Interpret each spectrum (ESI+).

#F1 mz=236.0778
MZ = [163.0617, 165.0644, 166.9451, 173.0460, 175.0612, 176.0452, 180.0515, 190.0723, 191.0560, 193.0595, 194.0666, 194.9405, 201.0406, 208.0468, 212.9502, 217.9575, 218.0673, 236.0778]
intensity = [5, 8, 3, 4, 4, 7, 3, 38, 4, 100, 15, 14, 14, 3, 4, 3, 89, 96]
C9H10N5O3+; most likely C9H9N5O3 as [M+H]+. No structure assigned. Likely class: Pteridines and derivatives. (p = 0.95). Retention 95 s.
Chance of each structure for C9H9N5O3 [M+H]+: 25% 2-amino-6-(1-hydroxy-2-oxopropyl)-3H-pteridin-4-one, CC(=O)C(O)c1cnc2nc(N)[nH]c(=O)c2n1 | 7% CC(O)=Cc1nc2c(=O)[nH]c(N)nc2[nH]c1=O | 68% none of these
Annotated peaks: 163.0617 C7H7N4O+ (loss of C2H3NO2) | 175.0612 C8H7N4O+ (loss of CH3NO2) | 190.0723 C8H8N5O+ (loss of CH2O2) | 193.0595 C7H7N5O2+• | 201.0406 C9H5N4O2+ (loss of H2O + NH3) | 218.0673 C9H8N5O2+ (loss of H2O) | 236.0778 C9H10N5O3+ (precursor)

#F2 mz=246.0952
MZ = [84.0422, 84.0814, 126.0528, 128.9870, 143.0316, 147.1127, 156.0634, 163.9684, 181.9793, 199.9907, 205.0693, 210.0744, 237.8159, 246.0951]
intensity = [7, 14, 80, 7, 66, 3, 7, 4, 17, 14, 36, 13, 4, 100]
C8H17NNaO6+; most likely C8H17NO6 as [M+Na]+. No structure assigned. (p = 0.95). Retention 35 s.
Chance of each structure for C8H17NO6 [M+Na]+: 20% O=CC(NCCO)C(O)C(O)C(O)CO (in silico) | 6% 2-(2-aminoethoxy)-3,4,5,6-tetrahydroxyhexanal, NCCOC(C=O)C(O)C(O)C(O)CO | 74% none of these
Annotated peaks: 84.0422 C2H7NNaO+ (loss of C6H10O5) | 84.0814 C5H10N+ (loss of C3H7NaO6) | 126.0528 C4H9NNaO2+ (loss of C4H8O4) | 143.0316 C4H8NaO4+ (loss of C4H9NO2) | 156.0634 C5H11NNaO3+ (loss of C3H6O3) | 205.0693 C6H14NaO6+ (loss of C2H3N) | 246.0951 C8H17NNaO6+ (precursor)

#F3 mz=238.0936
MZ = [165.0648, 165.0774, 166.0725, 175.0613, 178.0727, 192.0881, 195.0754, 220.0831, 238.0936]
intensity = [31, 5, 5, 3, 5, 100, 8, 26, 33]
Level 2: Sepiapterin | C9H11N5O3 | [M+H]+ | CC(O)C(=O)C1=Nc2c(O)nc(=N)[nH]c2NC1. (Organoheterocyclic compounds / Pteridines and derivatives). Retention 100 s.
Annotated peaks: 165.0648 C6H7N5O+• | 166.0725 C6H8N5O+ (loss of C3H4O2) | 175.0613 C8H7N4O+ (loss of CH5NO2) | 178.0727 C7H8N5O+ (loss of C2H4O2) | 192.0881 C8H10N5O+ (loss of CH2O2) | 220.0831 C9H10N5O2+ (loss of H2O) | 238.0936 C9H12N5O3+ (precursor)

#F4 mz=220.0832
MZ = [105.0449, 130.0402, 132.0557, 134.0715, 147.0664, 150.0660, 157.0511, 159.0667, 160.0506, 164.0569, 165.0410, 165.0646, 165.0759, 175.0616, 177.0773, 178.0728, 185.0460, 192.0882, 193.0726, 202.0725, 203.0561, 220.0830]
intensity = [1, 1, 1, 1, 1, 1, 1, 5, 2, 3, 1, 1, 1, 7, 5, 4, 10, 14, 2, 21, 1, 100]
Level 2: C9H9N5O2 | [M+H]+ | CCC(=O)c1cnc2[nH]c(N)nc(=O)c2n1. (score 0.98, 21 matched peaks). Retention 170 s.
Annotated peaks: 105.0449 C6H5N2+ (loss of C3H5N3O2) | 130.0402 C7H4N3+ (loss of C2H6N2O2) | 132.0557 C7H6N3+ (loss of C2H4N2O2) | 134.0715 C7H8N3+ (loss of C2H2N2O2) | 147.0664 C7H7N4+ (loss of C2H3NO2) | 150.0660 C7H8N3O+ (loss of C2H2N2O) | 157.0511 C8H5N4+ (loss of CH5NO2) | 159.0667 C8H7N4+ (loss of CH3NO2) | 160.0506 C8H6N3O+ (loss of CH4N2O) | 164.0569 C6H6N5O+ (loss of C3H4O) | 165.0410 C6H5N4O2+ (loss of C3H5N) | 175.0616 C8H7N4O+ (loss of CH3NO) | 177.0773 C8H9N4O+ (loss of HNCO) | 178.0728 C7H8N5O+ (loss of C2H2O) | 185.0460 C9H5N4O+ (loss of H2O + NH3) | 192.0882 C8H10N5O+ (loss of CO) | 193.0726 C8H9N4O2+ (loss of HCN) | 202.0725 C9H8N5O+ (loss of H2O) | 220.0830 C9H10N5O2+ (precursor)

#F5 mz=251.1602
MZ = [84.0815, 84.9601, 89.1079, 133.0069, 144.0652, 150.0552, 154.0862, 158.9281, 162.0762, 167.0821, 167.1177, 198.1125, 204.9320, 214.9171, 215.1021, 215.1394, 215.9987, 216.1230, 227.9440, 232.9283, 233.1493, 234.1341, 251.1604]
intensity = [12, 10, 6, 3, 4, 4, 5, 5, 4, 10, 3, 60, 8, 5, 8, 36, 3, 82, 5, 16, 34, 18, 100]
C10H23N2O5+; most likely C10H22N2O5 as [M+H]+. No structure assigned. (p = 0.99). Retention 32 s.
Chance of each structure for C10H22N2O5 [M+H]+: 7% NCCCCNCC(=O)C(O)C(O)C(O)CO (in silico) | 3% NCCCCNCC1(O)OC(CO)C(O)C1O (in silico) | 3% NCCCCNCC1(O)OCC(O)C(O)C1O (in silico) | 87% none of these
Annotated peaks: 84.0815 C5H10N+ (loss of C5H13NO5) | 89.1079 C4H13N2+ (loss of C6H10O5) | 154.0862 C8H12NO2+ (loss of C2H11NO3) | 162.0762 C6H12NO4+ (loss of C4H11NO) | 167.0821 C8H11N2O2+ (loss of C2H12O3) | 198.1125 C10H16NO3+ (loss of 2 H2O + NH3) | 215.1394 C10H19N2O3+ (loss of 2 H2O) | 216.1230 C10H18NO4+ (loss of H2O + NH3) | 234.1341 C10H20NO5+ (loss of NH3) | 251.1604 C10H23N2O5+ (precursor)

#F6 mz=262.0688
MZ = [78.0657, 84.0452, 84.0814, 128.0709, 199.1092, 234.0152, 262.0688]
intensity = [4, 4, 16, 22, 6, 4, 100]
C8H17KNO6+; most likely C8H17NO6 as [M+K]+. No structure assigned. Likely class: Organooxygen compounds. This ion alone may not settle the call. (p = 0.92). Retention 34 s.
Annotated peaks: 84.0452 C4H6NO+ (loss of C4H11KO5) | 84.0814 C5H10N+ (loss of C3H7KO6) | 128.0709 C6H10NO2+ (loss of C2H7KO4) | 262.0688 C8H17KNO6+ (precursor)

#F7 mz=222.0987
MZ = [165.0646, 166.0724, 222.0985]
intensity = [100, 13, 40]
C9H12N5O2+; most likely C9H11N5O2 as [M+H]+. No structure assigned. Likely class: Pteridines and derivatives. (p = 0.99). Retention 162 s.
Chance of each structure: 30% Isosepiapterin, CCC(=O)C1=Nc2c([nH]c(N)nc2=O)NC1 as [M+H]+ | 4% Dihydrobiopterin, CC(O)C(O)C1=Nc2c([nH]c(N)nc2=O)NC1 as [M+H-H2O]+ | 66% none of these
Annotated peaks: 165.0646 C6H7N5O+• | 166.0724 C6H8N5O+ (loss of C3H4O) | 222.0985 C9H12N5O2+ (precursor)

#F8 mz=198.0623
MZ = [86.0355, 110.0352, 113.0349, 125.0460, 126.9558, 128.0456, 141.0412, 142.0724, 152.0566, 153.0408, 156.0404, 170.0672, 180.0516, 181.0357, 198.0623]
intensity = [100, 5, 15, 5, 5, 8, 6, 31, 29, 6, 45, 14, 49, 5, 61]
The ion is C6H8N5O3+. (p = 1.00). Retention 49 s.
Chance of each structure for C6H7N5O3 [M+H]+: 21% CN1C(=O)NC2=NNC=NC2(O)C1=O | 7% Nc1nc2c(c(=O)[nH]1)NC(=O)C(O)N2 (in silico) | 4% 2-amino-4-hydroxy-9-methyl-1H-purine-6,8-dione, CN1C(=O)N=C2C(=O)NC(N)=NC21O | 68% none of these
Annotated peaks: 110.0352 C4H4N3O+ (loss of C2H4N2O2) | 113.0349 C4H5N2O2+ (loss of C2H3N3O) | 125.0460 C4H5N4O+ (loss of C2H3NO2) | 128.0456 C4H6N3O2+ (loss of C2H2N2O) | 141.0412 C4H5N4O2+ (loss of C2H3NO) | 152.0566 C5H6N5O+ (loss of CH2O2) | 153.0408 C5H5N4O2+ (loss of CH3NO) | 156.0404 C5H6N3O3+ (loss of CH2N2) | 170.0672 C5H8N5O2+ (loss of CO) | 180.0516 C6H6N5O2+ (loss of H2O) | 181.0357 C6H5N4O3+ (loss of NH3) | 198.0623 C6H8N5O3+ (precursor)

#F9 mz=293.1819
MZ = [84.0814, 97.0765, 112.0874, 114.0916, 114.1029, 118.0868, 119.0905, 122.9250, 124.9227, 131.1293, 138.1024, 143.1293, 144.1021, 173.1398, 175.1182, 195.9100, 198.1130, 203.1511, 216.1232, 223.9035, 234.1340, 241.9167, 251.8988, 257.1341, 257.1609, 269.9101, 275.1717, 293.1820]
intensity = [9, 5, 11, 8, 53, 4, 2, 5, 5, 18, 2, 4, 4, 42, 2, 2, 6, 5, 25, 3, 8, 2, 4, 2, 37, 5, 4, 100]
C11H25N4O5+; most likely C11H24N4O5 as [M+H]+. No structure assigned. Likely class: Organooxygen compounds. (p = 0.96). Retention 33 s.
Chance of each structure for C11H24N4O5 [M+H]+: 10% NC(N)=NCCCCNCC(=O)C(O)C(O)C(O)CO (in silico) | 5% NC(N)=NCCCCNC(C=O)C(O)C(O)C(O)CO (in silico) | 3% NC(N)=NCCCCNCC1(O)OCC(O)C(O)C1O (in silico) | 82% none of these
Annotated peaks: 84.0814 C5H10N+ | 97.0765 C5H9N2+ (loss of C6H16N2O5) | 112.0874 C5H10N3+ (loss of C6H15NO5) | 114.0916 C6H12NO+ (loss of C5H13N3O4) | 114.1029 C5H12N3+ (loss of C6H13NO5) | 118.0868 C5H12NO2+ (loss of C6H13N3O3) | 131.1293 C5H15N4+ (loss of C6H10O5) | 143.1293 C6H15N4+ (loss of C5H10O5) | 144.1021 C7H14NO2+ (loss of C4H11N3O3) | 173.1398 C7H17N4O+ (loss of C4H8O4) | 198.1130 C10H16NO3+ (loss of CH9N3O2) | 203.1511 C8H19N4O2+ (loss of C3H6O3) | 216.1232 C10H18NO4+ (loss of CH7N3O) | 234.1340 C10H20NO5+ (loss of CH5N3) | 257.1609 C11H21N4O3+ (loss of 2 H2O) | 275.1717 C11H23N4O4+ (loss of H2O) | 293.1820 C11H25N4O5+ (precursor)

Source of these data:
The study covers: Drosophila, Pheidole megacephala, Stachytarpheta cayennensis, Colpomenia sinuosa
Acquired on: Q Exactive
Method: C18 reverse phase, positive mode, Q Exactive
Latitude and longitude as deposited: 21.63 N, 158.04 W
Extract: methanol-water (4:1)
Material: insect
Title: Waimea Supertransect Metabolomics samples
